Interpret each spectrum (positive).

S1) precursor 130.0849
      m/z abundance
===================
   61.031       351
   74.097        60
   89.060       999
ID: The ion is C6H12NO2+. Estimated probability 1.00. tR 10.6 min.
Fragment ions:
89.060 C4H9O2+ (loss of C2H3N)
74.097 C4H12N+ (loss of C2O2)

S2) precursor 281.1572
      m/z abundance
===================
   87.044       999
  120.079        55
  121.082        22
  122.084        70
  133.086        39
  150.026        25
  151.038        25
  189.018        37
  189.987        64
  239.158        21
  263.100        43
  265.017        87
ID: The ion is C12H25O7+. Another ion of the same compound would help confirm this. Estimated probability 0.96. tR 12.1 min.
Fragment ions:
87.044 C4H7O2+

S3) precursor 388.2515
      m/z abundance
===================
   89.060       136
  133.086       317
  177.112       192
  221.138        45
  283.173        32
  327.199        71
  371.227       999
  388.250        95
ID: Best structure, with high confidence: Octaethylene glycol, OCCOCCOCCOCCOCCOCCOCCOCCO (C16H34O9, [M+NH4]+). Class: Organooxygen compounds. Estimated probability 0.91. tR 11.9 min.
Structure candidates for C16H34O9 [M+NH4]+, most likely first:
Octaethylene glycol, OCCOCCOCCOCCOCCOCCOCCOCCO, p=0.91
not listed, p=0.09
Fragment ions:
388.250 C16H38NO9+ (precursor)
371.227 C16H35O9+ (loss of NH3)
327.199 C14H31O8+ (*OCCOCCOCCOCCOCCOCCOCCO)
177.112 C8H17O4+ (*CCOCCOCCOCCO)
133.086 C6H13O3+ (*CCOCCOCCO)
89.060 C4H9O2+ (*CCOCCO)

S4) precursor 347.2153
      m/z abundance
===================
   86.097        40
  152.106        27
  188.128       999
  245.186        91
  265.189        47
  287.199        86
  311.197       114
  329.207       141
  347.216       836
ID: Likely formula C16H30N2O6 ([M+H]+, ion C16H31N2O6+). Class: Carboxylic acids and derivatives. Estimated probability 0.99. tR 11.4 min.
Fragment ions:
347.216 C16H31N2O6+ (precursor)
329.207 C16H29N2O5+ (loss of H2O)
311.197 C16H27N2O4+ (loss of 2 H2O)
265.189 C15H25N2O2+ (loss of CH6O4)
245.186 C12H25N2O3+
188.128 C9H18NO3+
86.097 C5H12N+

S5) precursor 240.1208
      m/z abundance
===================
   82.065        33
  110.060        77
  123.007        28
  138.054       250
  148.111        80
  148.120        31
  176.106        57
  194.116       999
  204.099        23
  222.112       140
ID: Likely formula C12H17NO4 ([M+H]+, ion C12H18NO4+). Estimated probability 0.97. tR 14.7 min.
Fragment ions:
222.112 C12H16NO3+ (loss of H2O)
194.116 C11H16NO2+ (loss of CH2O2)
176.106 C11H14NO+ (loss of CH2O2 + H2O)
148.111 C10H14N+ (loss of C2H4O4)
138.054 C7H8NO2+
110.060 C6H8NO+

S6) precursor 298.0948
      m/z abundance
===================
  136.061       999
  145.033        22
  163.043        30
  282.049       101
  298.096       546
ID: Best structure, with high confidence: 5'-methylthioadenosine, CSCC1OC(n2cnc3c(N)ncnc32)C(O)C1O (C11H15N5O3S, [M+H]+). Class: 5'-deoxyribonucleosides. Estimated probability 0.95. tR 10.2 min.
Structure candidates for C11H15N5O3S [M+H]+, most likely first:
5'-methylthioadenosine, CSCC1OC(n2cnc3c(N)ncnc32)C(O)C1O, p=0.95
not listed, p=0.05
Fragment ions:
298.096 C11H16N5O3S+ (precursor)
136.061 C5H6N5+ protonated adenine

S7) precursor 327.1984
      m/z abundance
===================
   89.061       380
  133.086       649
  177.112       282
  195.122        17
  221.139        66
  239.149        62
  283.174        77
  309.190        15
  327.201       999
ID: Best structure, with high confidence: heptaethylene glycol, OCCOCCOCCOCCOCCOCCOCCO (C14H30O8, [M+H]+). Class: Organooxygen compounds. Estimated probability 0.96. tR 11.5 min.
Structure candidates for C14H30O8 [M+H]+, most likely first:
heptaethylene glycol, OCCOCCOCCOCCOCCOCCOCCO, p=0.96
not listed, p=0.04
Fragment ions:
327.201 C14H31O8+ (precursor)
283.174 C12H27O7+ (loss of C2H4O)
239.149 C10H23O6+ (*OCCOCCOCCOCCOCCO)
221.139 C10H21O5+ (*CCOCCOCCOCCOCCO)
177.112 C8H17O4+ (*CCOCCOCCOCCO)
133.086 C6H13O3+ (*CCOCCOCCO)

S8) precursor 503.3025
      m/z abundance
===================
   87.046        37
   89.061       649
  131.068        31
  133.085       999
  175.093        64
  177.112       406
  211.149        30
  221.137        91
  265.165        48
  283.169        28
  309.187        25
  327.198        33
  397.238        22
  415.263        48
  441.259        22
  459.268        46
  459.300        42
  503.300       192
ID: Neutral formula C22H46O12 ([M+H]+); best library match undecaethylene glycol, SMILES OCCOCCOCCOCCOCCOCCOCCOCCOCCOCCOCCO. Compound class: Organic oxygen compounds > Organooxygen compounds. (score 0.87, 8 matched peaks). tR 12.8 min.
Fragment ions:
503.300 C22H47O12+ (precursor)
265.165 C12H25O6+ (*CCOCCOCCOCCOCCOCCO)
221.137 C10H21O5+ (*CCOCCOCCOCCOCCO)
177.112 C8H17O4+ (*CCOCCOCCOCCO)
133.085 C6H13O3+ (*CCOCCOCCO)
89.061 C4H9O2+ (*CCOCCO)

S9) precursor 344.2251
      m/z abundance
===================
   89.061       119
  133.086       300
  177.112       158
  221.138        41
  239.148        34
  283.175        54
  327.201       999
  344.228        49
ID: Best structure, with high confidence: heptaethylene glycol, OCCOCCOCCOCCOCCOCCOCCO (C14H30O8, [M+NH4]+). Class: Organooxygen compounds. Estimated probability 0.97. tR 11.5 min.
Structure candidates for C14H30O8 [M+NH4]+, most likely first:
heptaethylene glycol, OCCOCCOCCOCCOCCOCCOCCO, p=0.97
not listed, p=0.03
Fragment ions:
344.228 C14H34NO8+ (precursor)
327.201 C14H31O8+ (loss of NH3)
283.175 C12H27O7+ (*OCCOCCOCCOCCOCCOCCO)
177.112 C8H17O4+ (*CCOCCOCCOCCO)
133.086 C6H13O3+ (*CCOCCOCCO)
89.061 C4H9O2+ (*CCOCCO)

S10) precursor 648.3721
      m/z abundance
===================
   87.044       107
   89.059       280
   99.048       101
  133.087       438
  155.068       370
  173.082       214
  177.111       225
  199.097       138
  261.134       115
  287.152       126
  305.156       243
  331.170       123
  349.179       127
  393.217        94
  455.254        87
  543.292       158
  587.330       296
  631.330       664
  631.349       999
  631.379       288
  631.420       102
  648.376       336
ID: The ion is C28H58NO15+. Estimated probability 0.96. tR 13.2 min.
Fragment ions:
648.376 C28H58NO15+ (precursor)
631.349 C28H55O15+ (loss of NH3)
587.330 C26H51O14+ (loss of C2H7NO)
349.179 C23H25O3+
331.170 C23H23O2+
287.152 C17H21NO3+•
261.134 C12H21O6+
199.097 C10H15O4+
177.111 C8H17O4+
173.082 C11H11NO+•
133.087 C6H13O3+
89.059 C4H9O2+
87.044 C4H7O2+

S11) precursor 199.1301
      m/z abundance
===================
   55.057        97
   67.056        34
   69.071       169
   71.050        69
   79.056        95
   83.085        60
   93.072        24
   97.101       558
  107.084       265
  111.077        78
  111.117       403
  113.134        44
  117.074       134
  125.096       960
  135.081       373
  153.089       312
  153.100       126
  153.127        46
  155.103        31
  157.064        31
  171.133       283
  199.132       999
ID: The ion is C11H19O3+. Estimated probability 1.00. tR 13.7 min.
Fragment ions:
199.132 C11H19O3+ (precursor)
153.127 C10H17O+ (loss of CH2O2)
135.081 C9H11O+ (loss of C2H8O2)
125.096 C8H13O+ (loss of C3H6O2)
111.117 C8H15+ (loss of C3H4O3)
107.084 C8H11+ (loss of C3H8O3)
97.101 C7H13+
83.085 C6H11+
69.071 C5H9+

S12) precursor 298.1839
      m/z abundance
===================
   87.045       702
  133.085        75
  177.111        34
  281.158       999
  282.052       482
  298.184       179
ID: Likely formula C12H24O7 ([M+NH4]+, ion C12H28NO7+). Estimated probability 0.99. tR 12.1 min.
Structure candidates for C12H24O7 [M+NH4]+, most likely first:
CC(=O)OCCOCCOCCOCCOCCO (in silico), p=0.14
O=CCOCCOCCOCCOCCOCCO, p=0.10
not listed, p=0.76
Fragment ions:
298.184 C12H28NO7+ (precursor)
281.158 C12H25O7+ (loss of NH3)
133.085 C6H13O3+
87.045 C4H7O2+

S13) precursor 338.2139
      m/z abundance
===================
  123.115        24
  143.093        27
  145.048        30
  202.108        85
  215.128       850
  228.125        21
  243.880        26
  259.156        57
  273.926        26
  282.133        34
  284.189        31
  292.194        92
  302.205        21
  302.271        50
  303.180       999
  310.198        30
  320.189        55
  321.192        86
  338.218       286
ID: Likely formula C15H28O7 ([M+NH4]+, ion C15H32NO7+). Estimated probability 0.96. tR 14.9 min.
Structure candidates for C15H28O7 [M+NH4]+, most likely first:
O=C(O)CCCCCCCC(=O)OCCOCCOCCO (in silico), p=0.20
O=C(CCCCCCCC(=O)OCCOCCO)OCCO (in silico), p=0.03
not listed, p=0.77
Fragment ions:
338.218 C15H32NO7+ (precursor)
321.192 C15H29O7+ (loss of NH3)
303.180 C15H27O6+ (loss of H2O + NH3)

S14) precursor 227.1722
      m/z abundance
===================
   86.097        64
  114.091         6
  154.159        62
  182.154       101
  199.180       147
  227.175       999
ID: Likely formula C12H22N2O2 ([M+H]+, ion C12H23N2O2+). Class: Carboxylic acids and derivatives. Estimated probability 0.99. tR 14.3 min.
Structure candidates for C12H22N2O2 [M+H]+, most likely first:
Cyclo(L-leucyl-leucyl), CC(C)CC1NC(=O)C(CC(C)C)NC1=O, p=0.28
Cyclo-(Leu-Ile), CCC(C)C1N=C(O)C(CC(C)C)N=C1O, p=0.14
cyclo(L-isoleucyl-isoleucyl), CCC(C)C1NC(=O)C(C(C)CC)NC1=O, p=0.07
not listed, p=0.51
Fragment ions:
227.175 C12H23N2O2+ (precursor)
199.180 C11H23N2O+ (loss of CO)
182.154 C11H20NO+ (loss of CH3NO)
154.159 C10H20N+ (loss of C2H3NO2)
114.091 C6H12NO+
86.097 C5H12N+

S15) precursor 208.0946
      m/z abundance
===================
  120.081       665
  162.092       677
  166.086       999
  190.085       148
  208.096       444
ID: Best structure, with high confidence: N-acetylphenylalanine, CC(=O)NC(Cc1ccccc1)C(=O)O (C11H13NO3, [M+H]+). Class: Carboxylic acids and derivatives. Estimated probability 0.92. tR 12.8 min.
Structure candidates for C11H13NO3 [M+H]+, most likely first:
N-acetylphenylalanine, CC(=O)NC(Cc1ccccc1)C(=O)O, p=0.92
not listed, p=0.08
Fragment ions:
208.096 C11H14NO3+ (precursor)
190.085 C11H12NO2+ (loss of H2O)
166.086 C9H12NO2+ (loss of C2H2O)
162.092 C10H12NO+ (loss of CH2O2)
120.081 C8H10N+ phenylalanine immonium

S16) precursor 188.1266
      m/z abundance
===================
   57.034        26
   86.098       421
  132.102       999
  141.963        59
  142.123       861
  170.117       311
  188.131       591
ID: Level 2: Val-C4:0 | C9H17NO3 | [M+H]+ | CCCC(=O)NC(C(=O)O)C(C)C. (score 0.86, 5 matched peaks). tR 13.0 min.
Fragment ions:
170.117 C9H16NO2+ (loss of H2O)
142.123 C8H16NO+ (loss of CH2O2)
132.102 C6H14NO2+ (loss of C3H4O)
57.034 C3H5O+

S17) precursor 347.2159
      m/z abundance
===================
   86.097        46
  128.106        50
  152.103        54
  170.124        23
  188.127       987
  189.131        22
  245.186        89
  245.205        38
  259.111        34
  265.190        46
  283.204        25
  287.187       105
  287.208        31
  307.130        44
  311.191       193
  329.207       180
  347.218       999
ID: Likely formula C16H30N2O6 ([M+H]+, ion C16H31N2O6+). Class: Carboxylic acids and derivatives. Estimated probability 0.97. tR 11.0 min.
Fragment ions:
347.218 C16H31N2O6+ (precursor)
329.207 C16H29N2O5+ (loss of H2O)
265.190 C15H25N2O2+ (loss of CH6O4)
245.186 C12H25N2O3+
188.127 C9H18NO3+
128.106 C7H14NO+
86.097 C5H12N+

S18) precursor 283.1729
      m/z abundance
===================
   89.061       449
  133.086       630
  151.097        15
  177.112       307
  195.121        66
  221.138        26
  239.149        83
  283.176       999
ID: Putatively Hexaethylene glycol (C12H26O7, [M+H]+): OCCOCCOCCOCCOCCOCCO. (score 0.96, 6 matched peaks). tR 11.0 min.
Fragment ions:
283.176 C12H27O7+ (precursor)
239.149 C10H23O6+ (loss of C2H4O)
195.121 C8H19O5+ (*OCCOCCOCCOCCO)
177.112 C8H17O4+ (*CCOCCOCCOCCO)
151.097 C6H15O4+ (*OCCOCCOCCO)
133.086 C6H13O3+ (*CCOCCOCCO)

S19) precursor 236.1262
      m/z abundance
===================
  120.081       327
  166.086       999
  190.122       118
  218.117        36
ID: Tentative composition C13H18NO3+. Class: Carboxylic acids and derivatives. Estimated probability 0.81. tR 15.1 min.
Structure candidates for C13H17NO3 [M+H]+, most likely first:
2-(2-methylpropanoylamino)-3-phenylpropanoic acid, CC(C)C(=O)NC(Cc1ccccc1)C(=O)O, p=0.29
Phe-C4:0, CCCC(=O)NC(Cc1ccccc1)C(=O)O, p=0.16
not listed, p=0.55
Fragment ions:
190.122 C12H16NO+ (loss of CH2O2)
166.086 C9H12NO2+ (loss of C4H6O)
120.081 C8H10N+

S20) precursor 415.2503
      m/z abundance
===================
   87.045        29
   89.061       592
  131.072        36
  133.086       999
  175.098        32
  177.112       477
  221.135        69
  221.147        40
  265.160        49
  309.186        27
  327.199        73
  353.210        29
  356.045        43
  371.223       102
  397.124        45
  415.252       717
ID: Putatively Nonaethylene glycol (C18H38O10, [M+H]+): OCCOCCOCCOCCOCCOCCOCCOCCOCCO. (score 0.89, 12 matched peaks). tR 12.2 min.
Fragment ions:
415.252 C18H39O10+ (precursor)
327.199 C14H31O8+ (*OCCOCCOCCOCCOCCOCCOCCO)
177.112 C8H17O4+ (*CCOCCOCCOCCO)
133.086 C6H13O3+ (*CCOCCOCCO)
87.045 C4H7O2+

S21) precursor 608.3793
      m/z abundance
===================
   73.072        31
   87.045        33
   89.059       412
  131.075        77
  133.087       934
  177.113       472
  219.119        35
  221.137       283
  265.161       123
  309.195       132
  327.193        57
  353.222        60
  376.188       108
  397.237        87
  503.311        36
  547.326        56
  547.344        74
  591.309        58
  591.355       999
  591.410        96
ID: Tentative: HO-PEG13-OH (C26H54O14, [M+NH4]+), C(O)COCCOCCOCCOCCOCCOCCOCCOCCOCCOCCOCCOCCO, or a close isomer. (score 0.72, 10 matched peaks). tR 13.3 min.
Fragment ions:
591.355 C26H55O14+ (loss of NH3)
309.195 C17H27NO4+•
221.137 C10H21O5+
177.113 C8H17O4+
133.087 C6H13O3+
89.059 C4H9O2+

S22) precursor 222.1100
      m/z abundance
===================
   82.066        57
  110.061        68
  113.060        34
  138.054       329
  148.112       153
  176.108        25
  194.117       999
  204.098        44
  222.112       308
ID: Likely formula C12H15NO3 ([M+H]+, ion C12H16NO3+). Estimated probability 0.78. tR 14.7 min.
Structure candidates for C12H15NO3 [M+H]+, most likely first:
CCC(C)C1C(=O)OCc2ccc(C=O)n21, p=0.42
Cc1ccc(C=O)n1C1C(=O)OC(C)C1C (in silico), p=0.03
not listed, p=0.55
Fragment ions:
222.112 C12H16NO3+ (precursor)
194.117 C11H16NO2+ (loss of CO)
148.112 C10H14N+ (loss of C2H2O3)
138.054 C7H8NO2+ (loss of C5H8O)

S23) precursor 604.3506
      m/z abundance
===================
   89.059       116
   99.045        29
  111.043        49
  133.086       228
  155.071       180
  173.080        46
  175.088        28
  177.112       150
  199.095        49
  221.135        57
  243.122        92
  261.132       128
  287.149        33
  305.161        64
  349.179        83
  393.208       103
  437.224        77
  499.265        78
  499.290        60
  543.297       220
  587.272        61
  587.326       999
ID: Likely formula C26H50O14 ([M+NH4]+, ion C26H54NO14+). Estimated probability 0.95. tR 13.1 min.
Fragment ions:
587.326 C26H51O14+ (loss of NH3)
543.297 C24H47O13+ (loss of C2H7NO)
261.132 C12H21O6+
243.122 C12H19O5+
177.112 C8H17O4+
173.080 C8H13O4+
155.071 C8H11O3+
133.086 C6H13O3+
111.043 C6H7O2+
89.059 C4H9O2+

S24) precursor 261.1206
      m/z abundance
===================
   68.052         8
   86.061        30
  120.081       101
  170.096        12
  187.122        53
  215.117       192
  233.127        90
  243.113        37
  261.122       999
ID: The ion is C14H17N2O3+. Class: Carboxylic acids and derivatives. Estimated probability 1.00. tR 11.8 min.
Fragment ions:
261.122 C14H17N2O3+ (precursor)
243.113 C14H15N2O2+ (loss of H2O)
233.127 C13H17N2O2+ (loss of CO)
215.117 C13H15N2O+ (loss of CH2O2)
187.122 C12H15N2+ (loss of C2H2O3)
170.096 C12H12N+ (loss of C2H5NO3)
120.081 C8H10N+
86.061 C4H8NO+

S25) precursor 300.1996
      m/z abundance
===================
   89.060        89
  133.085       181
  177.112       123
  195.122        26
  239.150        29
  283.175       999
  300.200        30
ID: Best structure, with high confidence: Hexaethylene glycol, OCCOCCOCCOCCOCCOCCO (C12H26O7, [M+NH4]+). Class: Organooxygen compounds. Estimated probability 0.95. tR 11.0 min.
Structure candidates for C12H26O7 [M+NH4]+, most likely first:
Hexaethylene glycol, OCCOCCOCCOCCOCCOCCO, p=0.95
not listed, p=0.05
Fragment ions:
300.200 C12H30NO7+ (precursor)
283.175 C12H27O7+ (loss of NH3)
133.085 C6H13O3+ (*CCOCCOCCO)
89.060 C4H9O2+ (*CCOCCO)

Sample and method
Source: Aspergillus sydowii
Mass spectrometer: TripleTOF 5600
Sample: time: 4 days; strain: EXF-12860; method: TripleTOF 5600+ positive, Phenyl-Hexyl nanoLC; treatment: 5.13 M NaCl; material: culture supernatant
Data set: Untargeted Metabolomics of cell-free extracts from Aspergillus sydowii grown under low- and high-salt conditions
